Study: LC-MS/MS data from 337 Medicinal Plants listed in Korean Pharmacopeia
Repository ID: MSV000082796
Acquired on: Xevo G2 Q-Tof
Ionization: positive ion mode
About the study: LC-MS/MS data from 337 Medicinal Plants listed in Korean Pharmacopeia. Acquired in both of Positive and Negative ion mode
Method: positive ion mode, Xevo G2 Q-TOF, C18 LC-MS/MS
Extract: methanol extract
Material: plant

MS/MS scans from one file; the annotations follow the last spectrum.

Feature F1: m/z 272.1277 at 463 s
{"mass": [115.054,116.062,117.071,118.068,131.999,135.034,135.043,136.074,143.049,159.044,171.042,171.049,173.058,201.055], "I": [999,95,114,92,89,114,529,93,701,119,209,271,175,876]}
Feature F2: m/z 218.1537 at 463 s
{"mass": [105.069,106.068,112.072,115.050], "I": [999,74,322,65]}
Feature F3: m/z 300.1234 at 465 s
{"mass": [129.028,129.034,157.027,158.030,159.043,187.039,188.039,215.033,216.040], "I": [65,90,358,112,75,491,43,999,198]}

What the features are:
F1 (272.1277): C16H17NO3, [M+H]+: Piperyline or an isomer (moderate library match). O=C(C=CC=Cc1ccc2c(c1)OCO2)N1CCCC1.
Peak formulas, by exact mass: 115.054 C9H7+ | 135.043 C8H7O2+ | 136.074 C8H10NO+ | 143.049 C10H7O+ | 159.044 C10H7O2+ | 171.042 C11H7O2+ | 173.058 C11H9O2+ loss of C5H9NO | 201.055 C12H9O3+ loss of C4H9N
F2 (218.1537): Composition C14H20NO+; not identified further.
Peak formulas, by exact mass: 105.069 C8H9+
F3 (300.1234): Composition C17H18NO4+; not identified further.
Peak formulas, by exact mass: 159.043 C10H7O2+ | 187.039 C11H7O3+ | 215.033 C12H7O4+ loss of C5H11N
